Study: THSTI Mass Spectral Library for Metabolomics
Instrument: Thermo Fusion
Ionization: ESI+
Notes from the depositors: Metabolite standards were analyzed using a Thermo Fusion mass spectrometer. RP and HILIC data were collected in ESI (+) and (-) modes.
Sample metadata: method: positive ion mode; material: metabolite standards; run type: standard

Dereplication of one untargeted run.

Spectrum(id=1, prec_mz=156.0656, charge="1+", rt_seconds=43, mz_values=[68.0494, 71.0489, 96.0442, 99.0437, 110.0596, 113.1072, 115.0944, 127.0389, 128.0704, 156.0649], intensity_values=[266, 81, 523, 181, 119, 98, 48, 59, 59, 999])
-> Ion formula C7H10NO3+; adduct and structure open.
Peak assignments: 156.0649: C7H10NO3+ precursor; 128.0704: C6H10NO2+ loss of CO; 127.0389: C6H7O3+ loss of CH3N; 110.0596: C6H8NO+ loss of CH2O2; 99.0437: C5H7O2+ loss of C2H3NO; 96.0442: C5H6NO+ loss of C2H4O2; 71.0489: C4H7O+ loss of C3H3NO2; 68.0494: C4H6N+ loss of C3H4O3

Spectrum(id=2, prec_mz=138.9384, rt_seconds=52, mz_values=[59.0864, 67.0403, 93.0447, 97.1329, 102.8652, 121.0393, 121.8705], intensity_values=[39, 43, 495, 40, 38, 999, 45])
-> Not annotated.

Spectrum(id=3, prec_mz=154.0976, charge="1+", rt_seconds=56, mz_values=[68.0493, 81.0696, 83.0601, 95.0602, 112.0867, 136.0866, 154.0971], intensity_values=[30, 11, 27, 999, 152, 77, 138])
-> Putatively N-Acetylhistamine (C7H11N3O, [M+H]+): CC(O)=NCCc1cnc[nH]1.
Peak assignments: 154.0971: C7H12N3O+ precursor; 136.0866: C7H10N3+ loss of H2O; 112.0867: C5H10N3+ loss of C2H2O; 95.0602: C5H7N2+ (piece *CCc1cnc[nH]1); 83.0601: C4H7N2+ (piece *Cc1cnc[nH]1); 68.0493: C4H6N+ loss of C3H6N2O

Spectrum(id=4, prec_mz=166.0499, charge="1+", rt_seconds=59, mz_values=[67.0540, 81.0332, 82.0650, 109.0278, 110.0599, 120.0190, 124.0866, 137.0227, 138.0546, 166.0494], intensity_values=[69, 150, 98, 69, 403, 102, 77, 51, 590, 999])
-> Ion formula C8H8NO3+; adduct and structure open.
Peak assignments: 166.0494: C8H8NO3+ precursor; 138.0546: C7H8NO2+ loss of CO; 137.0227: C7H5O3+ loss of CH3N; 110.0599: C6H8NO+ loss of C2O2; 109.0278: C6H5O2+ loss of C2H3NO; 82.0650: C5H8N+ loss of C3O3; 81.0332: C5H5O+ loss of C3H3NO2; 67.0540: C5H7+ loss of C3HNO3

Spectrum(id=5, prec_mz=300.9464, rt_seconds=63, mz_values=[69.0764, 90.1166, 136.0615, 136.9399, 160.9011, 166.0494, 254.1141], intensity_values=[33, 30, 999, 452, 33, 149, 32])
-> Unassigned.

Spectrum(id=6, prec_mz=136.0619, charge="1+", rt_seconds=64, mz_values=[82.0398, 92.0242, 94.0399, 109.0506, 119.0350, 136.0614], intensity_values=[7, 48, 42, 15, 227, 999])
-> [M+H]+ of Adenine (C5H5N5); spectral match. Nc1ncnc2[nH]cnc12 May be an in-source fragment of 5.
Peak assignments: 136.0614: C5H6N5+ precursor; 119.0350: C5H3N4+ loss of NH3; 109.0506: C4H5N4+ loss of HCN; 94.0399: C4H4N3+ loss of CH2N2; 92.0242: C4H2N3+ loss of CH4N2; 82.0398: C3H4N3+ loss of C2H2N2

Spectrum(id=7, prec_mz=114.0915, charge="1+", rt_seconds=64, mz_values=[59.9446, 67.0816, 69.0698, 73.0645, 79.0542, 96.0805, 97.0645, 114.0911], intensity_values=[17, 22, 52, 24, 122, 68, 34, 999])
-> Ion formula C6H12NO+; adduct and structure open.
Peak assignments: 114.0911: C6H12NO+ precursor; 97.0645: C6H9O+ loss of NH3; 96.0805: C6H10N+ loss of H2O; 79.0542: C6H7+ loss of H2O + NH3; 73.0645: C4H9O+ loss of C2H3N; 69.0698: C5H9+ loss of CH3NO

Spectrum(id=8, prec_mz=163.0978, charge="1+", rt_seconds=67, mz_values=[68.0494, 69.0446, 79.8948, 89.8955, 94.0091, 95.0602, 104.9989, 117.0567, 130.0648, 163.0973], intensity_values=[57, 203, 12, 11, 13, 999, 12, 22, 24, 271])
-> Ion formula C8H11N4+; adduct and structure open.
Peak assignments: 163.0973: C8H11N4+ precursor; 95.0602: C5H7N2+ loss of C3H4N2; 69.0446: C3H5N2+ loss of C5H6N2; 68.0494: C4H6N+ loss of C4H5N3

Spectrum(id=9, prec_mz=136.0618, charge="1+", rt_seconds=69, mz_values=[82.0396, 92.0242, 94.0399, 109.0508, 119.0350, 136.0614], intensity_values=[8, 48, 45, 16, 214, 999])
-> Neutral formula C5H5N5 ([M+H]+); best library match Adenine, SMILES Nc1ncnc2[nH]cnc12.
Peak assignments: 136.0614: C5H6N5+ precursor; 119.0350: C5H3N4+ loss of NH3; 109.0508: C4H5N4+ loss of HCN; 94.0399: C4H4N3+ loss of CH2N2; 92.0242: C4H2N3+ loss of CH4N2; 82.0396: C3H4N3+ loss of C2H2N2

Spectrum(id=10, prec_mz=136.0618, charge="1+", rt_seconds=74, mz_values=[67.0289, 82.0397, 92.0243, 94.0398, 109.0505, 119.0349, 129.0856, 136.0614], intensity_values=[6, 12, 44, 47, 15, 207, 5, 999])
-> Putatively Adenine (C5H5N5, [M+H]+): n1c[nH]c2ncnc(N)c12.
Peak assignments: 136.0614: C5H6N5+ precursor; 119.0349: C5H3N4+ loss of NH3; 109.0505: C4H5N4+ loss of HCN; 94.0398: C4H4N3+ loss of CH2N2; 92.0243: C4H2N3+ loss of CH4N2; 82.0397: C3H4N3+ loss of C2H2N2; 67.0289: C3H3N2+ loss of C2H3N3

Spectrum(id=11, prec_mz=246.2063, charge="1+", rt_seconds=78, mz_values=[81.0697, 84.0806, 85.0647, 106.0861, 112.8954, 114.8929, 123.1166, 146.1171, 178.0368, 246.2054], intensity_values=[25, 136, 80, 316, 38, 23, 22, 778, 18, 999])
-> C13H28NO3+; most likely C13H27NO3 as [M+H]+. No structure assigned.
Peak assignments: 246.2054: C13H28NO3+ precursor; 146.1171: C7H16NO2+ loss of C6H12O; 106.0861: C4H12NO2+ loss of C9H16O; 85.0647: C5H9O+ loss of C8H19NO2; 84.0806: C5H10N+ loss of C8H18O3
Ranked candidates for C13H27NO3 [M+H]+: 0.17 CC1(C)CC(O)CC(C)(C)N1CCOCCO (in silico); 0.09 CC(C)(O)CON1C(C)(C)CC(O)CC1(C)C; 0.74 something else

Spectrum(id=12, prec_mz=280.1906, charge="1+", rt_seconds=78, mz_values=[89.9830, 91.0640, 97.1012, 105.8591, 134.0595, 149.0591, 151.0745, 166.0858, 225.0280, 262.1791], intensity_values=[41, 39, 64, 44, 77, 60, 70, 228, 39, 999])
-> C16H26NO3+; most likely C16H25NO3 as [M+H]+. No structure assigned.
Peak assignments: 262.1791: C16H24NO2+ loss of H2O; 166.0858: C9H12NO2+ loss of C7H14O; 151.0745: C9H11O2+ loss of C7H15NO; 149.0591: C9H9O2+ loss of C7H17NO; 134.0595: C8H8NO+ loss of C8H18O2; 97.1012: C7H13+ loss of C9H13NO3
Ranked candidates for C16H25NO3 [M+H]+: 0.10 COc1cc(C(O)CNCC2CCCCC2)ccc1O (in silico); 0.90 something else

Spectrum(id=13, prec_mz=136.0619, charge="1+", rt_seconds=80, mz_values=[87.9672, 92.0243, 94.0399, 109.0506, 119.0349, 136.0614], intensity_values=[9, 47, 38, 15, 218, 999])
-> Ion formula C5H6N5+; adduct and structure open. Class: Imidazopyrimidines.
Peak assignments: 136.0614: C5H6N5+ precursor; 119.0349: C5H3N4+ loss of NH3; 109.0506: C4H5N4+ loss of HCN; 94.0399: C4H4N3+ loss of CH2N2; 92.0243: C4H2N3+ loss of CH4N2

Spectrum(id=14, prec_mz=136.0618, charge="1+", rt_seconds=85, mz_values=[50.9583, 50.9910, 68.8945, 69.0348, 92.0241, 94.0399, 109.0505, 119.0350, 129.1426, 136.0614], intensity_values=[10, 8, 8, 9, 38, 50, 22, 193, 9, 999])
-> Ion formula C5H6N5+; adduct and structure open.
Peak assignments: 136.0614: C5H6N5+ precursor; 119.0350: C5H3N4+ loss of NH3; 109.0505: C4H5N4+ loss of HCN; 94.0399: C4H4N3+ loss of CH2N2; 92.0241: C4H2N3+ loss of CH4N2

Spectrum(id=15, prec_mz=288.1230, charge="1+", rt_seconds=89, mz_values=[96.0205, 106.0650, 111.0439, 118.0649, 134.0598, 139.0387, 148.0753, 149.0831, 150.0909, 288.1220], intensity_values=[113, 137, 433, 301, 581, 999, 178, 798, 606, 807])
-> Ion formula C16H18NO4+; adduct and structure open.
Peak assignments: 288.1220: C16H18NO4+ precursor; 150.0909: C9H12NO+ loss of C7H6O3; 149.0831: C9H11NO+•; 148.0753: C9H10NO+ loss of C7H8O3; 139.0387: C7H7O3+ loss of C9H11NO; 134.0598: C8H8NO+ loss of C8H10O3; 118.0649: C8H8N+ loss of C8H10O4; 111.0439: C6H7O2+ loss of C10H11NO2; 106.0650: C7H8N+ loss of C9H10O4; 96.0205: C5H4O2+•

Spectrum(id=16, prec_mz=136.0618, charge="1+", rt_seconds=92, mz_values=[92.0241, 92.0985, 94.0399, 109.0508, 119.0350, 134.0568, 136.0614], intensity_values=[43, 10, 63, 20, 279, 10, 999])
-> Ion formula C5H6N5+; adduct and structure open.
Peak assignments: 119.0350: C5H3N4+ loss of NH3; 109.0508: C4H5N4+ loss of HCN; 94.0399: C4H4N3+ loss of CH2N2; 92.0241: C4H2N3+ loss of CH4N2

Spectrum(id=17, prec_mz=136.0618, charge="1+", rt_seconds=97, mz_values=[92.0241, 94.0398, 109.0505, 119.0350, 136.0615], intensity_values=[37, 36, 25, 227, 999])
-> Ion formula C5H6N5+; adduct and structure open. Class: Imidazopyrimidines.
Peak assignments: 136.0615: C5H6N5+ precursor; 119.0350: C5H3N4+ loss of NH3; 109.0505: C4H5N4+ loss of HCN; 94.0398: C4H4N3+ loss of CH2N2; 92.0241: C4H2N3+ loss of CH4N2

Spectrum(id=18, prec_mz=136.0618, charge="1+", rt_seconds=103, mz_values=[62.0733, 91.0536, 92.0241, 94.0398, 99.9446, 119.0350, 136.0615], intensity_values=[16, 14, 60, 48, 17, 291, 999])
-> Ion formula C5H6N5+; adduct and structure open.
Peak assignments: 136.0615: C5H6N5+ precursor; 119.0350: C5H3N4+ loss of NH3; 94.0398: C4H4N3+ loss of CH2N2; 92.0241: C4H2N3+ loss of CH4N2

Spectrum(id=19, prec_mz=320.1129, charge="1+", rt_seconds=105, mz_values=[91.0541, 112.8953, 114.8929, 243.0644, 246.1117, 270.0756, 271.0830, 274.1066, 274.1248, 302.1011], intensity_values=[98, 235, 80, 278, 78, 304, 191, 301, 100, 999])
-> Ion formula C16H18NO6+; adduct and structure open.
Peak assignments: 302.1011: C16H16NO5+ loss of H2O; 274.1066: C15H16NO4+ loss of CH2O2; 271.0830: C15H13NO4+•; 270.0756: C15H12NO4+ loss of CH6O2; 246.1117: C14H16NO3+ loss of C2H2O3; 243.0644: C14H11O4+ loss of C2H7NO2; 91.0541: C7H7+

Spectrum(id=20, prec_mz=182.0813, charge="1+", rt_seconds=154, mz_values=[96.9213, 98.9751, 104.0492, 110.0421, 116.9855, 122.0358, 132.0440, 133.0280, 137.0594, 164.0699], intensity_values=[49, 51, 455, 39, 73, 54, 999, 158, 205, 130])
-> C9H12NO3+; most likely C9H11NO3 as [M+H]+. No structure assigned.
Peak assignments: 164.0699: C9H10NO2+ loss of H2O; 137.0594: C8H9O2+ loss of CH3NO; 133.0280: C8H5O2+ loss of CH7NO; 132.0440: C8H6NO+ loss of CH6O2; 104.0492: C7H6N+ loss of C2H6O3
Ranked candidates for C9H11NO3 [M+H]+: 0.27 2-amino-1-(4-hydroxy-3-methoxyphenyl)ethanone, COc1cc(C(=O)CN)ccc1O; 0.03 COC1C=CC(=CC#N)C(O)C1O; 0.70 something else

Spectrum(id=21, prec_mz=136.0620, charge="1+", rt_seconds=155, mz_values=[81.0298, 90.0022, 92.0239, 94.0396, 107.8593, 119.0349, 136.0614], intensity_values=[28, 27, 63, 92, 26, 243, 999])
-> Ion formula C5H6N5+; adduct and structure open.
Peak assignments: 136.0614: C5H6N5+ precursor; 119.0349: C5H3N4+ loss of NH3; 94.0396: C4H4N3+ loss of CH2N2; 92.0239: C4H2N3+ loss of CH4N2

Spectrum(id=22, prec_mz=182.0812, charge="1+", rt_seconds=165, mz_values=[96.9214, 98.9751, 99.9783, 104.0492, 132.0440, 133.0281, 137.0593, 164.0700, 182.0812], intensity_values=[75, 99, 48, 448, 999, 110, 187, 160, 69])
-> C9H12NO3+; most likely C9H11NO3 as [M+H]+. No structure assigned.
Peak assignments: 182.0812: C9H12NO3+ precursor; 164.0700: C9H10NO2+ loss of H2O; 137.0593: C8H9O2+ loss of CH3NO; 133.0281: C8H5O2+ loss of CH7NO; 132.0440: C8H6NO+ loss of CH6O2; 104.0492: C7H6N+ loss of C2H6O3
Ranked candidates for C9H11NO3 [M+H]+: 0.27 2-amino-1-(4-hydroxy-3-methoxyphenyl)ethanone, COc1cc(C(=O)CN)ccc1O; 0.03 COC1C=CC(=CC#N)C(O)C1O; 0.70 something else

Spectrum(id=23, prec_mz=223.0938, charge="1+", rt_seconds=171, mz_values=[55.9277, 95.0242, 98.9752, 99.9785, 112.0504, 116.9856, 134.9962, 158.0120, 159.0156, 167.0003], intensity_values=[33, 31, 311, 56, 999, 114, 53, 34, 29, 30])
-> Ion formula C8H11N6O2+; adduct and structure open.
Peak assignments: 112.0504: C4H6N3O+ loss of C4H5N3O

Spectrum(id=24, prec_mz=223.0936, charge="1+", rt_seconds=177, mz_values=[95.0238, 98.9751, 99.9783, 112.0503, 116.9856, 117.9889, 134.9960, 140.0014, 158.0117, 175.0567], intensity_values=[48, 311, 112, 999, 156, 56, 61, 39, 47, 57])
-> Ion formula C8H11N6O2+; adduct and structure open. Class: Diazines.
Peak assignments: 112.0503: C4H6N3O+ loss of C4H5N3O; 95.0238: C4H3N2O+ loss of C4H8N4O

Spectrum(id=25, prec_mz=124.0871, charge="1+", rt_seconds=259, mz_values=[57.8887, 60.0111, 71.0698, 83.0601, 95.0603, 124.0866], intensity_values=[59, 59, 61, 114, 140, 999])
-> Ion formula C6H10N3+; adduct and structure open.
Peak assignments: 124.0866: C6H10N3+ precursor; 95.0603: C5H7N2+ loss of CH3N; 83.0601: C4H7N2+ loss of C2H3N

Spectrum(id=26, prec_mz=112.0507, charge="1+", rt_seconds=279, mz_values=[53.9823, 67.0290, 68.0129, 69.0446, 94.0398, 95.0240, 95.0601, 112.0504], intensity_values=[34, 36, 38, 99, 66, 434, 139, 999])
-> Cytosine, C4H5N3O, [M+H]+, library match (level 2). SMILES Nc1ccnc(=O)[nH]1.
Peak assignments: 112.0504: C4H6N3O+ precursor; 95.0240: C4H3N2O+ loss of NH3; 94.0398: C4H4N3+ loss of H2O; 69.0446: C3H5N2+ loss of HNCO; 68.0129: C3H2NO+ loss of CH4N2; 67.0290: C3H3N2+ loss of CH3NO

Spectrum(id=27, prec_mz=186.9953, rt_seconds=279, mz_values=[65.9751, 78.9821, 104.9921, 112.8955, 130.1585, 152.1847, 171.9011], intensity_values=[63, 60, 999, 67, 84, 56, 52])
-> Unassigned.

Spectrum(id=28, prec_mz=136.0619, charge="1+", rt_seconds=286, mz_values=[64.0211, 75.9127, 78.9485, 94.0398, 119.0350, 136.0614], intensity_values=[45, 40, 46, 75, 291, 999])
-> Ion formula C5H6N5+; adduct and structure open.
Peak assignments: 136.0614: C5H6N5+ precursor; 119.0350: C5H3N4+ loss of NH3; 94.0398: C4H4N3+ loss of CH2N2

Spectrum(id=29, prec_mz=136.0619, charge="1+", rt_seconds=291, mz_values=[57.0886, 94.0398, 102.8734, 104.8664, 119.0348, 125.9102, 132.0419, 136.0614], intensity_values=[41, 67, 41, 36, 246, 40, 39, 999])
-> Ion formula C5H6N5+; adduct and structure open. Class: Imidazopyrimidines.
Peak assignments: 136.0614: C5H6N5+ precursor; 119.0348: C5H3N4+ loss of NH3; 94.0398: C4H4N3+ loss of CH2N2

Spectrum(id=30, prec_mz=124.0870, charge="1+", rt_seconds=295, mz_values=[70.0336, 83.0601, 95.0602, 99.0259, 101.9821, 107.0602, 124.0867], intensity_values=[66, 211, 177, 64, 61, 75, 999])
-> Ion formula C6H10N3+; adduct and structure open.
Peak assignments: 124.0867: C6H10N3+ precursor; 107.0602: C6H7N2+ loss of NH3; 95.0602: C5H7N2+ loss of CH3N; 83.0601: C4H7N2+ loss of C2H3N

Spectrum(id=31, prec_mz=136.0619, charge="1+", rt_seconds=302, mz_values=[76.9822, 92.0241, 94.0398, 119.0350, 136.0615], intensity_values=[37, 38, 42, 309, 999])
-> Ion formula C5H6N5+; adduct and structure open.
Peak assignments: 136.0615: C5H6N5+ precursor; 119.0350: C5H3N4+ loss of NH3; 94.0398: C4H4N3+ loss of CH2N2; 92.0241: C4H2N3+ loss of CH4N2

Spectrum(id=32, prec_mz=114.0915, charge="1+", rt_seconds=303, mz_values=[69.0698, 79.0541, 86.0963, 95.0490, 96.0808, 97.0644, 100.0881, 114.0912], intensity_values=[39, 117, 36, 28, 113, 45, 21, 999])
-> Ion formula C6H12NO+; adduct and structure open.
Peak assignments: 114.0912: C6H12NO+ precursor; 97.0644: C6H9O+ loss of NH3; 96.0808: C6H10N+ loss of H2O; 86.0963: C5H12N+ loss of CO; 79.0541: C6H7+ loss of H2O + NH3; 69.0698: C5H9+ loss of CH3NO

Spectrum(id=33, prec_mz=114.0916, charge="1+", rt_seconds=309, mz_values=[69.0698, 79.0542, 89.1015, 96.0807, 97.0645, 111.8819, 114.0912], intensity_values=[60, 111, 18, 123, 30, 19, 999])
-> Ion formula C6H12NO+; adduct and structure open.
Peak assignments: 114.0912: C6H12NO+ precursor; 97.0645: C6H9O+ loss of NH3; 96.0807: C6H10N+ loss of H2O; 79.0542: C6H7+ loss of H2O + NH3; 69.0698: C5H9+ loss of CH3NO

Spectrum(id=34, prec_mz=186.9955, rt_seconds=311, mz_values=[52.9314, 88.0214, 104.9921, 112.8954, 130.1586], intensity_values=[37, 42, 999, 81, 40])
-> No confident match or formula.

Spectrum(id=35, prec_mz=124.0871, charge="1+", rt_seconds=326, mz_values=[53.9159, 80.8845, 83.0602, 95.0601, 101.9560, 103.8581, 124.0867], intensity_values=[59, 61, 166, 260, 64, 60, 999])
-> Ion formula C6H10N3+; adduct and structure open.
Peak assignments: 124.0867: C6H10N3+ precursor; 95.0601: C5H7N2+ loss of CH3N; 83.0602: C4H7N2+ loss of C2H3N

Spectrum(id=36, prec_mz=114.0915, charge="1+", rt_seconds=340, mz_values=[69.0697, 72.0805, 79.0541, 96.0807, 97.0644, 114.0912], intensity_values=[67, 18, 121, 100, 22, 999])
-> Ion formula C6H12NO+; adduct and structure open.
Peak assignments: 114.0912: C6H12NO+ precursor; 97.0644: C6H9O+ loss of NH3; 96.0807: C6H10N+ loss of H2O; 79.0541: C6H7+ loss of H2O + NH3; 72.0805: C4H10N+ loss of C2H2O; 69.0697: C5H9+ loss of CH3NO

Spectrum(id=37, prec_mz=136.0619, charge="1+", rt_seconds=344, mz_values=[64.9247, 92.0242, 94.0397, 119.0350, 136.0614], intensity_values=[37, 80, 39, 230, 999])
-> Ion formula C5H6N5+; adduct and structure open.
Peak assignments: 136.0614: C5H6N5+ precursor; 119.0350: C5H3N4+ loss of NH3; 94.0397: C4H4N3+ loss of CH2N2; 92.0242: C4H2N3+ loss of CH4N2

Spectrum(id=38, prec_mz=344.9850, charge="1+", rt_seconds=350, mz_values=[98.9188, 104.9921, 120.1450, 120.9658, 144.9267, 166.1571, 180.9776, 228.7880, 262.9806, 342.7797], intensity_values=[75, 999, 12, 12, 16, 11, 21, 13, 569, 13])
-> No confident match or formula.
